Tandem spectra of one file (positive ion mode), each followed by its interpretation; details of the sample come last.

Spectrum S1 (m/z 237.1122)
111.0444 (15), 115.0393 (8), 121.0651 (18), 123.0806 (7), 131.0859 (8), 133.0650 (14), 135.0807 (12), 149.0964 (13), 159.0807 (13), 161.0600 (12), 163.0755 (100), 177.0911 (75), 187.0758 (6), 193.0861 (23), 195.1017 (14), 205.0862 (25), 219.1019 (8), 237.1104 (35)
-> Ion formula C13H17O4+; adduct and structure open. Estimated probability 1.00. tR 397 s.
Fragment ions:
- 111.0444 C6H7O2+
- 115.0393 C5H7O3+
- 121.0651 C8H9O+
- 123.0806 C8H11O+
- 131.0859 C10H11+
- 133.0650 C9H9O+
- 135.0807 C9H11O+
- 149.0964 C10H13O+ (C3H4O3 lost)
- 159.0807 C11H11O+ (C2H6O3 lost)
- 161.0600 C10H9O2+ (C3H8O2 lost)
- 163.0755 C10H11O2+ (C3H6O2 lost)
- 177.0911 C11H13O2+ (C2H4O2 lost)
- 187.0758 C12H11O2+ (CH6O2 lost)
- 193.0861 C11H13O3+ (C2H4O lost)
- 195.1017 C11H15O3+ (C2H2O lost)
- 205.0862 C12H13O3+ (CH4O lost)
- 219.1019 C13H15O3+ (H2O lost)
- 237.1104 precursor

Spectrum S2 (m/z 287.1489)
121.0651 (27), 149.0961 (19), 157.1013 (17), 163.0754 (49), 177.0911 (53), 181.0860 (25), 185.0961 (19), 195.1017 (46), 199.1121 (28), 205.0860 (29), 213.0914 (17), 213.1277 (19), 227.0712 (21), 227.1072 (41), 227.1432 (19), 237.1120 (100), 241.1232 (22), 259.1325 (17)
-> C14H23O6+; most likely C14H22O6 as [M+H]+. No structure assigned. Estimated probability 0.96. tR 397 s.
Fragment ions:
- 121.0651 C8H9O+
- 149.0961 C10H13O+
- 157.1013 C12H13+
- 177.0911 C11H13O2+
- 181.0860 C10H13O3+
- 185.0961 C13H13O+
- 195.1017 C11H15O3+ (C3H8O3 lost)
- 205.0860 C12H13O3+ (C2H10O3 lost)
- 237.1120 C13H17O4+ (CH6O2 lost)

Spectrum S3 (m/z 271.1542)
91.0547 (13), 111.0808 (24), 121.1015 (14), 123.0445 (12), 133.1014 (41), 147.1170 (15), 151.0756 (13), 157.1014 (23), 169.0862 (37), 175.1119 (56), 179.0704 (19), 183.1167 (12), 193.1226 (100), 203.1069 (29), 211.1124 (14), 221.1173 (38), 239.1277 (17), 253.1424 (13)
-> C14H23O5+; most likely C14H22O5 as [M+H]+. No structure assigned. Estimated probability 0.96. tR 408 s.
Fragment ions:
- 91.0547 C7H7+
- 111.0808 C7H11O+
- 121.1015 C9H13+
- 123.0445 C7H7O2+
- 133.1014 C10H13+
- 147.1170 C11H15+
- 151.0756 C9H11O2+
- 157.1014 C12H13+
- 169.0862 C9H13O3+
- 175.1119 C12H15O+ (C2H8O4 lost)
- 193.1226 C12H17O2+ (C2H6O3 lost)
- 203.1069 C13H15O2+ (CH8O3 lost)
- 221.1173 C13H17O3+ (CH6O2 lost)
- 239.1277 C13H19O4+ (CH4O lost)

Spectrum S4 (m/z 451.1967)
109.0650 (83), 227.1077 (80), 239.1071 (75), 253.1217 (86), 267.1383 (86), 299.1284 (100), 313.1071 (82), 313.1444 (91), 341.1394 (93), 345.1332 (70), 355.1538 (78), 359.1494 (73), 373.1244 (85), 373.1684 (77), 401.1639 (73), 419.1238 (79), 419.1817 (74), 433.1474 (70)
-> Ion formula C23H31O9+; adduct and structure open. Estimated probability 0.94. tR 410 s.
Fragment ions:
- 109.0650 C7H9O+
- 227.1077 C15H15O2+
- 239.1071 C16H15O2+
- 267.1383 C18H19O2+
- 299.1284 C18H19O4+
- 313.1444 C19H21O4+
- 341.1394 C20H21O5+
- 359.1494 C20H23O6+ (C3H8O3 lost)

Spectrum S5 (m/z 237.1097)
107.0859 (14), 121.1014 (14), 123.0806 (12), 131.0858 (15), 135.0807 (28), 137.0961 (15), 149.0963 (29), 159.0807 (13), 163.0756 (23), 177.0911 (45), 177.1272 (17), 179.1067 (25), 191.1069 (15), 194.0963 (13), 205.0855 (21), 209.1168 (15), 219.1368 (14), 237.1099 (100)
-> C11H18NaO4+; most likely C11H18O4 as [M+Na]+. No structure assigned. This ion alone may not settle the call. Estimated probability 0.92. tR 411 s.
Fragment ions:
- 107.0859 C8H11+
- 121.1014 C9H13+
- 123.0806 C8H11O+
- 131.0858 C10H11+
- 135.0807 C9H11O+
- 137.0961 C9H13O+
- 149.0963 C10H13O+ (CH5NaO3 lost)
- 159.0807 C11H11O+ (H7NaO3 lost)
- 163.0756 C10H11O2+ (CH7NaO2 lost)
- 177.0911 C11H13O2+ (H5NaO2 lost)
- 179.1067 C11H15O2+ (H3NaO2 lost)
- 237.1099 precursor

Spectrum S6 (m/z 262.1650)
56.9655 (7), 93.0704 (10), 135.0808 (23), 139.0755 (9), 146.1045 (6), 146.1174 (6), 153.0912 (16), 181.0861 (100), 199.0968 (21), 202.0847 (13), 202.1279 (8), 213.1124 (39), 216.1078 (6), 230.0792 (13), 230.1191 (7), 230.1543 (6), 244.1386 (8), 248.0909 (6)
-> C12H24NO5+; most likely C12H20O5 as [M+NH4]+. No structure assigned. Estimated probability 0.92. tR 411 s.
Fragment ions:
- 93.0704 C7H9+
- 135.0808 C9H11O+
- 139.0755 C8H11O2+
- 153.0912 C9H13O2+
- 181.0861 C10H13O3+ (C2H11NO2 lost)
- 199.0968 C10H15O4+ (C2H9NO lost)
- 213.1124 C11H17O4+ (CH7NO lost)

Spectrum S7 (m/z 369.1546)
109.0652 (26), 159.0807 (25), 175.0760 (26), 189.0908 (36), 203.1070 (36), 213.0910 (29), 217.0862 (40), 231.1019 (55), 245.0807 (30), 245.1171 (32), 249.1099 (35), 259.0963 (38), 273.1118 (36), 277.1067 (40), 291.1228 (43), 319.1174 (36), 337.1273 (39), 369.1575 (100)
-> Ion formula C18H25O8+; adduct and structure open. Estimated probability 0.99. tR 411 s.
Fragment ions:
- 109.0652 C7H9O+
- 159.0807 C11H11O+
- 175.0760 C11H11O2+
- 189.0908 C12H13O2+
- 203.1070 C13H15O2+
- 217.0862 C13H13O3+
- 231.1019 C14H15O3+
- 245.1171 C15H17O3+
- 291.1228 C16H19O5+ (C2H6O3 lost)
- 369.1575 precursor

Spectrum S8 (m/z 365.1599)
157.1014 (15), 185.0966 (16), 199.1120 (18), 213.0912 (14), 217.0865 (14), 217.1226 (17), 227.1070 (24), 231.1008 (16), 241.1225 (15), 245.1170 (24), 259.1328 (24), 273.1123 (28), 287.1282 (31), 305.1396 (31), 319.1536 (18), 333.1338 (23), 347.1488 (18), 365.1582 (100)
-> Unknown. tR 412 s.

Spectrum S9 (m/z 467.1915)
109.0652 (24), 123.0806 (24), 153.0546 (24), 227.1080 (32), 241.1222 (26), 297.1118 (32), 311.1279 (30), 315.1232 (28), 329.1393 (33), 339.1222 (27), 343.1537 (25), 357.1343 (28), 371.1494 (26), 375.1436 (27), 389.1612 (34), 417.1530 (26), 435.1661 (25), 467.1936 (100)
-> Ion formula C23H31O10+; adduct and structure open. Estimated probability 0.90. tR 414 s.
Fragment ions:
- 109.0652 C7H9O+
- 123.0806 C8H11O+
- 153.0546 C8H9O3+
- 227.1080 C15H15O2+
- 241.1222 C16H17O2+
- 315.1232 C18H19O5+
- 329.1393 C19H21O5+
- 357.1343 C20H21O6+
- 371.1494 C21H23O6+ (C2H8O4 lost)
- 389.1612 C21H25O7+ (C2H6O3 lost)
- 435.1661 C22H27O9+ (CH4O lost)
- 467.1936 precursor

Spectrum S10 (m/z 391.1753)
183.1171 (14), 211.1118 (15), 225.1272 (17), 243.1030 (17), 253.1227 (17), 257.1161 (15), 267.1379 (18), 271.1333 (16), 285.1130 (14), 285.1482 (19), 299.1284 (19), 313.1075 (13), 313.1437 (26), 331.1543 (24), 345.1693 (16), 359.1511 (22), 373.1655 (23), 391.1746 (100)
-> Ion formula C21H27O7+; adduct and structure open. Estimated probability 1.00. tR 414 s.
Fragment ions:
- 183.1171 C14H15+
- 211.1118 C15H15O+
- 225.1272 C16H17O+
- 243.1030 C15H15O3+
- 253.1227 C17H17O2+
- 267.1379 C18H19O2+
- 271.1333 C17H19O3+
- 285.1130 C17H17O4+
- 299.1284 C18H19O4+ (C3H8O3 lost)
- 313.1075 C18H17O5+ (C3H10O2 lost)
- 313.1437 C19H21O4+ (C2H6O3 lost)
- 331.1543 C19H23O5+ (C2H4O2 lost)
- 359.1511 C20H23O6+ (CH4O lost)
- 373.1655 C21H25O6+ (H2O lost)
- 391.1746 precursor

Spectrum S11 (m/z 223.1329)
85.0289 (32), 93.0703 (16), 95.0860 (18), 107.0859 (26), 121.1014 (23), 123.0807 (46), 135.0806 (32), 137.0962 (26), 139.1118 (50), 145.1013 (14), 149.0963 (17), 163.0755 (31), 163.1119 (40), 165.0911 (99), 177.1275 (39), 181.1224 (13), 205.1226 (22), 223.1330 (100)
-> C13H19O3+; most likely C13H18O3 as [M+H]+. No structure assigned. Estimated probability 0.84. tR 416 s.
Fragment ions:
- 85.0289 C4H5O2+
- 93.0703 C7H9+
- 95.0860 C7H11+
- 107.0859 C8H11+
- 121.1014 C9H13+
- 123.0807 C8H11O+
- 135.0806 C9H11O+ (C4H8O2 lost)
- 137.0962 C9H13O+ (C4H6O2 lost)
- 139.1118 C9H15O+ (C4H4O2 lost)
- 145.1013 C11H13+ (C2H6O3 lost)
- 149.0963 C10H13O+ (C3H6O2 lost)
- 163.0755 C10H11O2+ (C3H8O lost)
- 163.1119 C11H15O+ (C2H4O2 lost)
- 165.0911 C10H13O2+ (C3H6O lost)
- 177.1275 C12H17O+ (CH2O2 lost)
- 181.1224 C11H17O2+ (C2H2O lost)
- 205.1226 C13H17O2+ (H2O lost)
- 223.1330 precursor

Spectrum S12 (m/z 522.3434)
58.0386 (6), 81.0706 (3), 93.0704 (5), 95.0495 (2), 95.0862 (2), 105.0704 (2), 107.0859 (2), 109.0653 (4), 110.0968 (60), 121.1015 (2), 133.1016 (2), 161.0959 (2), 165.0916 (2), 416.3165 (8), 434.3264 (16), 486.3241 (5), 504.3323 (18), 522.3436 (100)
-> Ion formula C29H48NO7+; adduct and structure open. Estimated probability 0.99. tR 417 s.
Fragment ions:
- 81.0706 C6H9+
- 93.0704 C7H9+
- 109.0653 C7H9O+
- 110.0968 C7H12N+
- 416.3165 C26H42NO3+
- 486.3241 C29H44NO5+ (2 H2O lost)
- 504.3323 C29H46NO6+ (H2O lost)
- 522.3436 precursor

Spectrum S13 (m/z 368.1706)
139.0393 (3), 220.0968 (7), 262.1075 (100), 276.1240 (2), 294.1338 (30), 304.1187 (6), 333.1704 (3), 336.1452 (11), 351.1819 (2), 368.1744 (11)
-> Ion formula C18H26NO7+; adduct and structure open. Estimated probability 1.00. tR 417 s.
Fragment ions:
- 220.0968 C12H14NO3+
- 262.1075 C14H16NO4+
- 294.1338 C15H20NO5+ (C3H6O2 lost)
- 304.1187 C16H18NO5+ (C2H8O2 lost)
- 336.1452 C17H22NO6+ (CH4O lost)
- 368.1744 precursor

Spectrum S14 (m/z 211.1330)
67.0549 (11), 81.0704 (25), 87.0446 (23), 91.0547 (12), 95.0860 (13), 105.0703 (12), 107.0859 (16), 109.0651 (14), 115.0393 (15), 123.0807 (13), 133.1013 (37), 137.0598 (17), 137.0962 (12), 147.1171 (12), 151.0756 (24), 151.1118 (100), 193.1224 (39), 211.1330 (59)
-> C12H18O3, [M+H]+: Jasmonic acid or an isomer (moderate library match). CCC=CCC1C(=O)CCC1CC(=O)O. Class: Lipids and lipid-like molecules > Fatty Acyls. tR 418 s.
Fragment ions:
- 67.0549 C5H7+
- 81.0704 C6H9+
- 91.0547 C7H7+
- 95.0860 C7H11+
- 105.0703 C8H9+
- 107.0859 C8H11+
- 109.0651 C7H9O+
- 123.0807 C8H11O+ (C4H8O2 lost)
- 133.1013 C10H13+ (C2H6O3 lost)
- 137.0598 C8H9O2+ (C4H10O lost)
- 147.1171 C11H15+ (CH2O2 + H2O lost)
- 151.0756 C9H11O2+ (C3H8O lost)
- 151.1118 C10H15O+ (C2H4O2 lost)
- 193.1224 C12H17O2+ (H2O lost)
- 211.1330 precursor

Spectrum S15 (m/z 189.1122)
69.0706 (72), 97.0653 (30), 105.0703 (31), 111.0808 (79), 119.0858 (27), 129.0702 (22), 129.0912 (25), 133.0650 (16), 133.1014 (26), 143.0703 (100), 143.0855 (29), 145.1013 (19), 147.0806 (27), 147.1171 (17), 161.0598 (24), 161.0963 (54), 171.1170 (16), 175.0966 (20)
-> C9H17O4+; most likely C9H16O4 as [M+H]+. No structure assigned. Estimated probability 0.93. tR 419 s.
Fragment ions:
- 69.0706 C5H9+
- 97.0653 C6H9O+ (C3H8O3 lost)
- 105.0703 C8H9+ (CH8O4 lost)
- 111.0808 C7H11O+ (C2H6O3 lost)
- 129.0912 C7H13O2+ (C2H4O2 lost)
- 143.0703 C7H11O3+ (C2H6O lost)
- 175.0966 C8H15O4+ (CH2 lost)

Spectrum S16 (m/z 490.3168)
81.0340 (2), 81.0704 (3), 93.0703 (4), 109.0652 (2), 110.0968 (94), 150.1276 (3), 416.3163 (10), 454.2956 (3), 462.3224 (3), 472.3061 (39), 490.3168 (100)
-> Ion formula C28H44NO6+; adduct and structure open. Estimated probability 1.00. tR 420 s.
Fragment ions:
- 93.0703 C7H9+
- 110.0968 C7H12N+
- 416.3163 C26H42NO3+ (C2H2O3 lost)
- 472.3061 C28H42NO5+ (H2O lost)
- 490.3168 precursor

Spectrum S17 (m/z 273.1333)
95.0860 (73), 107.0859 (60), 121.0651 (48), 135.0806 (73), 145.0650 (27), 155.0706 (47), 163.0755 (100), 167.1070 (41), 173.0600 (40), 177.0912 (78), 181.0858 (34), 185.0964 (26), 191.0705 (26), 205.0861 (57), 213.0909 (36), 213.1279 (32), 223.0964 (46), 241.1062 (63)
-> C13H21O6+; most likely C13H20O6 as [M+H]+. No structure assigned. Estimated probability 0.95. tR 422 s.
Fragment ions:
- 95.0860 C7H11+
- 107.0859 C8H11+
- 121.0651 C8H9O+
- 135.0806 C9H11O+
- 145.0650 C10H9O+
- 155.0706 C8H11O3+
- 163.0755 C10H11O2+
- 167.1070 C10H15O2+
- 173.0600 C11H9O2+
- 177.0912 C11H13O2+ (C2H8O4 lost)
- 181.0858 C10H13O3+ (C3H8O3 lost)
- 191.0705 C11H11O3+ (C2H10O3 lost)
- 205.0861 C12H13O3+ (CH8O3 lost)
- 223.0964 C12H15O4+ (CH6O2 lost)

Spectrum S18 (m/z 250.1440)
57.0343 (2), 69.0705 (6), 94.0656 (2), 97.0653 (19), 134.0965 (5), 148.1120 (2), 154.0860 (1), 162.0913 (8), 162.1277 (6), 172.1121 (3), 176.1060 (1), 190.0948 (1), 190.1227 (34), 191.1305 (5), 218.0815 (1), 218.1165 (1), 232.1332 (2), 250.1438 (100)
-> Ion formula C14H20NO3+; adduct and structure open. Estimated probability 1.00. tR 422 s.
Fragment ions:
- 57.0343 C3H5O+
- 69.0705 C5H9+
- 94.0656 C6H8N+
- 97.0653 C6H9O+
- 134.0965 C9H12N+
- 148.1120 C10H14N+
- 162.0913 C10H12NO+ (C4H8O2 lost)
- 162.1277 C11H16N+ (C3H4O3 lost)
- 172.1121 C12H14N+ (C2H6O3 lost)
- 190.1227 C12H16NO+ (C2H4O2 lost)
- 191.1305 C12H17NO+•
- 232.1332 C14H18NO2+ (H2O lost)
- 250.1438 precursor

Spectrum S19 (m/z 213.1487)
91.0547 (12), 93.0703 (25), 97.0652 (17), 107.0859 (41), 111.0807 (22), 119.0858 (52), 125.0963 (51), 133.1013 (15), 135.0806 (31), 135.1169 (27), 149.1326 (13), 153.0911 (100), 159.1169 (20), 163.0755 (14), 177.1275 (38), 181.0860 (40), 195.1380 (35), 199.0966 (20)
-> C12H21O3+; most likely C12H20O3 as [M+H]+. No structure assigned. Estimated probability 0.80. tR 423 s.
Fragment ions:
- 91.0547 C7H7+
- 93.0703 C7H9+
- 97.0652 C6H9O+
- 107.0859 C8H11+
- 111.0807 C7H11O+
- 119.0858 C9H11+ (C3H10O3 lost)
- 125.0963 C8H13O+ (C4H8O2 lost)
- 133.1013 C10H13+ (C2H8O3 lost)
- 135.0806 C9H11O+ (C3H10O2 lost)
- 135.1169 C10H15+ (C2H6O3 lost)
- 149.1326 C11H17+ (CH2O2 + H2O lost)
- 153.0911 C9H13O2+ (C3H8O lost)
- 159.1169 C12H15+ (3 H2O lost)
- 177.1275 C12H17O+ (2 H2O lost)
- 195.1380 C12H19O2+ (H2O lost)

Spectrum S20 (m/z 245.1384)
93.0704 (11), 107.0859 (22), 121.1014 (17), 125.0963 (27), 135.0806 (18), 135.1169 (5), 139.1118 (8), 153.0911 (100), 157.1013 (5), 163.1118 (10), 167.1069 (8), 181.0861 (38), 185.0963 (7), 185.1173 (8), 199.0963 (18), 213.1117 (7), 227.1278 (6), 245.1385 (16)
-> Ion formula C12H21O5+; adduct and structure open. Estimated probability 1.00. tR 424 s.
Fragment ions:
- 93.0704 C7H9+
- 107.0859 C8H11+
- 121.1014 C9H13+
- 125.0963 C8H13O+
- 135.0806 C9H11O+
- 135.1169 C10H15+
- 139.1118 C9H15O+
- 153.0911 C9H13O2+ (C3H8O3 lost)
- 163.1118 C11H15O+ (CH6O4 lost)
- 167.1069 C10H15O2+ (C2H6O3 lost)
- 181.0861 C10H13O3+ (C2H8O2 lost)
- 185.1173 C10H17O3+ (C2H4O2 lost)
- 199.0963 C10H15O4+ (C2H6O lost)
- 227.1278 C12H19O4+ (H2O lost)
- 245.1385 precursor

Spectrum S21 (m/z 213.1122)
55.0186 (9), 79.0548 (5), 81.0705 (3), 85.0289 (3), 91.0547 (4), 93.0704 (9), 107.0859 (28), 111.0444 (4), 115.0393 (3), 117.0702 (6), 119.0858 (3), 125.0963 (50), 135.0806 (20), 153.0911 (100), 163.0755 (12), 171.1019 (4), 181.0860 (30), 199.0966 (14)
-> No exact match. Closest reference: Genipin, COC(=O)C1=COC(O)C2C(CO)=CCC12 ([M+H-H2O]+ 209.0808), shifted by +4.0313 (+H4). That gives C11H17O4+. The formula is firmer than the structure. tR 425 s.
Fragment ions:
- 55.0186 C3H3O+
- 79.0548 C6H7+
- 81.0705 C6H9+
- 91.0547 C7H7+
- 93.0704 C7H9+
- 107.0859 C8H11+
- 125.0963 C8H13O+ (C3H4O3 lost)
- 135.0806 C9H11O+ (C2H6O3 lost)
- 153.0911 C9H13O2+ (C2H4O2 lost)
- 163.0755 C10H11O2+ (CH6O2 lost)
- 171.1019 C9H15O3+ (C2H2O lost)
- 181.0860 C10H13O3+ (CH4O lost)
- 199.0966 C10H15O4+ (CH2 lost)

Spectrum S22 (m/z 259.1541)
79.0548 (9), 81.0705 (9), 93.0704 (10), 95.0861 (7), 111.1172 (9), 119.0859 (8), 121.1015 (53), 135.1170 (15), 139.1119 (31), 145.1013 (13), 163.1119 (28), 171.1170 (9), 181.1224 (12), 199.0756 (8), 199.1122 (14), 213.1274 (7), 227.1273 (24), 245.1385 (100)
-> C13H23O5+; most likely C13H22O5 as [M+H]+. No structure assigned. Estimated probability 0.90. tR 426 s.
Fragment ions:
- 79.0548 C6H7+
- 81.0705 C6H9+
- 93.0704 C7H9+
- 95.0861 C7H11+
- 111.1172 C8H15+
- 119.0859 C9H11+
- 121.1015 C9H13+
- 135.1170 C10H15+
- 139.1119 C9H15O+
- 145.1013 C11H13+
- 163.1119 C11H15O+ (C2H8O4 lost)
- 181.1224 C11H17O2+ (C2H6O3 lost)
- 245.1385 C12H21O5+ (CH2 lost)

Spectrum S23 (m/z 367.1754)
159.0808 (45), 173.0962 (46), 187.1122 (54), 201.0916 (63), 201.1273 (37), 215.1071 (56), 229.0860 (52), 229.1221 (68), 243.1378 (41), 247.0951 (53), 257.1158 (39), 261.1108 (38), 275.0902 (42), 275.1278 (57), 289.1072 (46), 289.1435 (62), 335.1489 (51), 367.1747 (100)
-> C19H27O7+; most likely C19H26O7 as [M+H]+. No structure assigned. Estimated probability 0.93. tR 427 s.
Fragment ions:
- 159.0808 C11H11O+
- 173.0962 C12H13O+
- 187.1122 C13H15O+
- 201.0916 C13H13O2+
- 201.1273 C14H17O+
- 215.1071 C14H15O2+
- 229.1221 C15H17O2+
- 243.1378 C16H19O2+
- 275.1278 C16H19O4+ (C3H8O3 lost)
- 289.1072 C16H17O5+ (C3H10O2 lost)
- 289.1435 C17H21O4+ (C2H6O3 lost)
- 367.1747 precursor

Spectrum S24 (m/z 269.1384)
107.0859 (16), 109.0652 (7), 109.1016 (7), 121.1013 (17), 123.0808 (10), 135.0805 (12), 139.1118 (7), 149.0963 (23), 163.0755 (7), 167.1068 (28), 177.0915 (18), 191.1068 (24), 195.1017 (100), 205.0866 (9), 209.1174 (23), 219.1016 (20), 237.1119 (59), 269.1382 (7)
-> C14H21O5+; most likely C14H20O5 as [M+H]+. No structure assigned. Estimated probability 0.95. tR 430 s.
Fragment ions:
- 107.0859 C8H11+
- 109.0652 C7H9O+
- 109.1016 C8H13+
- 121.1013 C9H13+
- 123.0808 C8H11O+
- 135.0805 C9H11O+
- 139.1118 C9H15O+
- 149.0963 C10H13O+
- 163.0755 C10H11O2+
- 167.1068 C10H15O2+
- 177.0915 C11H13O2+ (C3H8O3 lost)
- 191.1068 C12H15O2+ (C2H6O3 lost)
- 195.1017 C11H15O3+ (C3H6O2 lost)
- 205.0866 C12H13O3+ (C2H8O2 lost)
- 209.1174 C12H17O3+ (C2H4O2 lost)
- 219.1016 C13H15O3+ (CH6O2 lost)
- 269.1382 precursor

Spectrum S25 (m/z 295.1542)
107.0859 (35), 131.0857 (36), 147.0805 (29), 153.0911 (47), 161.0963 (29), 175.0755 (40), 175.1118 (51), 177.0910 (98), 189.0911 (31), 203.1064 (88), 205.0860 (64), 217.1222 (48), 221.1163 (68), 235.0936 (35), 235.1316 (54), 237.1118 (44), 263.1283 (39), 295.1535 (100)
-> Ion formula C16H23O5+; adduct and structure open. Estimated probability 0.99. tR 431 s.
Fragment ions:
- 107.0859 C8H11+
- 131.0857 C10H11+
- 147.0805 C10H11O+
- 153.0911 C9H13O2+
- 161.0963 C11H13O+
- 175.0755 C11H11O2+
- 175.1118 C12H15O+
- 177.0910 C11H13O2+
- 189.0911 C12H13O2+
- 203.1064 C13H15O2+ (C3H8O3 lost)
- 205.0860 C12H13O3+ (C4H10O2 lost)
- 217.1222 C14H17O2+ (C2H6O3 lost)
- 263.1283 C15H19O4+ (CH4O lost)
- 295.1535 precursor

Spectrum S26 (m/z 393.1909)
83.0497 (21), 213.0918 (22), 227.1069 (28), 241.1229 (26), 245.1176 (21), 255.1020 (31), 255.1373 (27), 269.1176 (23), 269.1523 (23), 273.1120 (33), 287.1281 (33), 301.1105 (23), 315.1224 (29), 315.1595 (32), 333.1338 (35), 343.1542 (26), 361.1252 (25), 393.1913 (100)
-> Ion formula C21H29O7+; adduct and structure open. Estimated probability 0.98. tR 432 s.
Fragment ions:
- 83.0497 C5H7O+
- 213.0918 C14H13O2+
- 227.1069 C15H15O2+
- 241.1229 C16H17O2+
- 245.1176 C15H17O3+
- 287.1281 C17H19O4+
- 315.1595 C19H23O4+ (C2H6O3 lost)
- 333.1338 C18H21O6+ (C3H8O lost)
- 343.1542 C20H23O5+ (CH6O2 lost)
- 393.1913 precursor

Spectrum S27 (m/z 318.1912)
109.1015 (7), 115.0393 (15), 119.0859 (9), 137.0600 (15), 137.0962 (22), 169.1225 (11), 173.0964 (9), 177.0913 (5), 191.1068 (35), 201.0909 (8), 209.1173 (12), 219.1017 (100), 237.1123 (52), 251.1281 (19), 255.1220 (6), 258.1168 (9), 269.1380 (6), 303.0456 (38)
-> C15H28NO6+; most likely C15H24O6 as [M+NH4]+. No structure assigned. Estimated probability 0.97. tR 435 s.
Fragment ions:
- 109.1015 C8H13+
- 115.0393 C5H7O3+
- 119.0859 C9H11+
- 137.0600 C8H9O2+
- 137.0962 C9H13O+
- 169.1225 C10H17O2+
- 173.0964 C12H13O+
- 191.1068 C12H15O2+
- 201.0909 C13H13O2+
- 209.1173 C12H17O3+
- 219.1017 C13H15O3+ (C2H13NO3 lost)
- 237.1123 C13H17O4+ (C2H11NO2 lost)
- 251.1281 C14H19O4+ (CH9NO2 lost)

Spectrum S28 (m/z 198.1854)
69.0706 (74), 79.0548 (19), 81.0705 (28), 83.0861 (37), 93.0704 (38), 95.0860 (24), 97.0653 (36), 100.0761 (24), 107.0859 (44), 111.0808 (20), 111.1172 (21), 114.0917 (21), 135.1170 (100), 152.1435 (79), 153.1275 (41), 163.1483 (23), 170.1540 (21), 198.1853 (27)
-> Ion formula C12H24NO+; adduct and structure open. Estimated probability 1.00. tR 439 s.
Fragment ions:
- 69.0706 C5H9+
- 79.0548 C6H7+
- 81.0705 C6H9+
- 83.0861 C6H11+
- 93.0704 C7H9+
- 95.0860 C7H11+
- 97.0653 C6H9O+
- 100.0761 C5H10NO+ (C7H14 lost)
- 107.0859 C8H11+ (C4H13NO lost)
- 111.0808 C7H11O+ (C5H13N lost)
- 111.1172 C8H15+ (C4H9NO lost)
- 114.0917 C6H12NO+ (C6H12 lost)
- 135.1170 C10H15+ (C2H9NO lost)
- 152.1435 C10H18N+ (C2H6O lost)
- 153.1275 C10H17O+ (C2H7N lost)
- 163.1483 C12H19+ (H2O + NH3 lost)
- 170.1540 C10H20NO+ (C2H4 lost)
- 198.1853 precursor

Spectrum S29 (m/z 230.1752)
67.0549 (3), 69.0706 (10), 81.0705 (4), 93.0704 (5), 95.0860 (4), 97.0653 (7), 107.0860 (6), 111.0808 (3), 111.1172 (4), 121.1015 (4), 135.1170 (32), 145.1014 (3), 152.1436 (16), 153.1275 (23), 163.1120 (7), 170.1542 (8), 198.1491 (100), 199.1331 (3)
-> C12H24NO3+; most likely C12H23NO3 as [M+H]+. No structure assigned. Likely class: Fatty Acyls. Estimated probability 1.00. tR 441 s.
Fragment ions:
- 69.0706 C5H9+
- 81.0705 C6H9+
- 93.0704 C7H9+
- 95.0860 C7H11+
- 97.0653 C6H9O+
- 107.0860 C8H11+
- 135.1170 C10H15+ (C2H9NO3 lost)
- 152.1436 C10H18N+ (C2H6O3 lost)
- 153.1275 C10H17O+ (C2H7NO2 lost)
- 163.1120 C11H15O+ (CH9NO2 lost)
- 170.1542 C10H20NO+ (C2H4O2 lost)
- 198.1491 C11H20NO2+ (CH4O lost)

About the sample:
Source given for the study: dissolved organic matter
Mass spectrometer: Q Exactive Plus
Preparation in this study: Solid-phase extraction (PPL) of DOM; LC-MS/MS on Q Exactive Plus, positive mode, MS2 acquisition.
Material: dissolved organic matter, PPL extract
Data set: NIOZ data for DOM interlaboratory study
Keywords: NIOZ DOM interlaboratory study data
